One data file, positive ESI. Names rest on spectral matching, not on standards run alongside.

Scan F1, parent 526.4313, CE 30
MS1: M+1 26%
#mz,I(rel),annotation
327.2009,6.8,C14H31O8+
311.2943,11.3,
177.1120,16.9,
133.0859,74.0,
130.0864,5.5,
89.0597,100.0,
87.0440,3.9,
85.1015,3.1,
71.0854,3.6,
69.0335,3.4,
-> Likely formula C27H56O8 ([M+NH4]+, ion C27H60NO8+). Class: Organooxygen compounds. RT 6.8 min.
Ranked candidates for C27H56O8 [M+NH4]+: 19% CCCCCCCCCCCCCOCCOCCOCCOCCOCCOCCOCCO; 10% CCCCCCCCCCCC(C)OCCOCCOCCOCCOCCOCCOCCO (in silico); 71% not listed

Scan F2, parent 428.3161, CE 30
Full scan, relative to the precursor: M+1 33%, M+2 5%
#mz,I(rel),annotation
245.2271,2.6,C18H29+
166.0862,100.0,C9H12NO2+
165.0913,4.0,C10H13O2+
123.1169,3.1,C9H15+
120.0808,82.8,C8H10N+
109.1011,4.5,C8H13+
95.0855,5.9,C7H11+
83.0856,2.8,C6H11+
81.0700,5.7,C6H9+
67.0545,3.1,
-> Lipid FA 18:2 amide of phenylalanine (C27H41NO3, [M+H]+), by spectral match. Belongs to N-acyl amide. RT 6.8 min.

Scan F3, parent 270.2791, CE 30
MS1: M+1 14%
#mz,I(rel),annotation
270.2791,100.0,C17H36NO+ (precursor)
226.9287,0.6,
158.1540,0.7,C9H20NO+
116.1069,0.7,C6H14NO+
102.0913,1.2,C5H12NO+
57.0698,0.8,C4H9+
-> Ion formula C17H36NO+; adduct and structure open. RT 7.0 min.
Ranked candidates for C17H35NO [M+H]+: 7% Heptadecanamide, CCCCCCCCCCCCCCCCC(N)=O; 6% Capsi-amide, CC(=O)NCCCCCCCCCCCCC(C)C; 87% not listed

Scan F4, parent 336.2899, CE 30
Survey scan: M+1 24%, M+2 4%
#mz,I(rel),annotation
336.2894,88.1,C21H38NO2+ (precursor)
291.2318,71.9,C19H31O2+ loss of C2H7N
238.2164,100.0,C15H28NO+ loss of C6H10O
212.1647,12.0,C12H22NO2+
165.1272,7.8,C11H17O+
109.1012,9.1,C8H13+
99.0804,21.0,C6H11O+
95.0855,12.7,C7H11+
81.0699,12.9,C6H9+
71.0855,19.3,C5H11+
-> Likely formula C21H37NO2 ([M+H]+, ion C21H38NO2+). RT 7.1 min.

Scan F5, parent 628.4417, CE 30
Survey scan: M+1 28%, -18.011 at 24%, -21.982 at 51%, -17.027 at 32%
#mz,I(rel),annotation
329.2476,66.7,C22H33O2+
258.2297,4.9,
257.2262,100.0,C19H29+
229.1950,10.5,C17H25+
161.1325,35.6,C12H17+
133.0857,13.7,
111.1169,5.3,C8H15+
97.1012,7.1,C7H13+
89.0597,17.0,
87.0440,4.2,C4H7O2+
-> Likely formula C34H58O9 ([M+NH4]+, ion C34H62NO9+). RT 7.1 min.
Ranked candidates for C34H58O9 [M+NH4]+: 17% CC(C)C1=CC2=CCC3C(C)(C(=O)OCCOCCOCCOCCOCCOCCOCCO)CCCC3(C)C2CC1 (in silico); 83% not listed

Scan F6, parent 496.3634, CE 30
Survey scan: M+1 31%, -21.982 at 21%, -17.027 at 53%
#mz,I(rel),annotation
440.2067,3.4,
329.2476,19.0,
258.2295,3.3,
257.2262,100.0,C19H29+
229.1950,9.0,C17H25+
161.1324,26.2,C12H17+
133.0860,9.2,
111.1168,4.0,C8H15+
97.1011,5.1,C7H13+
89.0597,13.5,
-> Likely formula C28H46O6 ([M+NH4]+, ion C28H50NO6+). Class: Prenol lipids. RT 7.1 min.
Ranked candidates for C28H46O6 [M+NH4]+: 7% CC(C)C1=CC2=CCC3C(C)(C(=O)OCCOCCOCCOCCO)CCCC3(C)C2CC1 (in silico); 6% C=CC1(C)CCC2C(=CCC3C(C)(C(=O)OCCOCCOCCOCCO)CCCC23C)C1 (in silico); 87% not listed

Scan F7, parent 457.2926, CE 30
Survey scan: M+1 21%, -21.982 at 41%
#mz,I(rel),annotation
457.2899,100.0,C26H42NaO5+ (precursor)
307.2632,2.9,C20H35O2+
95.0856,0.8,C7H11+
81.0700,0.8,C6H9+
-> Likely formula C26H42O5 ([M+Na]+, ion C26H42NaO5+). Class: Prenol lipids. This ion alone may not settle the call. RT 7.1 min.

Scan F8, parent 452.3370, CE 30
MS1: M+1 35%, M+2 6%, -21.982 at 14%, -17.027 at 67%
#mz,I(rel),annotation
329.2483,5.4,
258.2298,3.0,
257.2263,100.0,C19H29+
239.1486,4.6,
229.1954,5.5,C17H25+
187.0368,5.2,
161.1325,23.0,C12H17+
133.0860,11.5,
97.1011,4.4,C7H13+
89.0597,15.8,
-> Likely formula C26H42O5 ([M+NH4]+, ion C26H46NO5+). Class: Prenol lipids. RT 7.2 min.
Ranked candidates for C26H42O5 [M+NH4]+: 39% CC(C)C1=CC2=C(CC1)C1(C)CCCC(C)(C(=O)OCCOCCOCCO)C1CC2; 17% C=CC1(C)CCC2C(=CCC3C(C)(C(=O)OCCOCCOCCO)CCCC23C)C1; 44% not listed

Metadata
Species: Lacticaseibacillus casei
Mass spectrometer: Thermo Orbitrap Exploris 120
Dose: 1.5 mM
Medium: MRS
Material: bacterial cells
Genotype: wild type
Treatment: hydrogen peroxide oxidative stress
Time: 2 hours
Method: positive ion mode, reversed phase
Title: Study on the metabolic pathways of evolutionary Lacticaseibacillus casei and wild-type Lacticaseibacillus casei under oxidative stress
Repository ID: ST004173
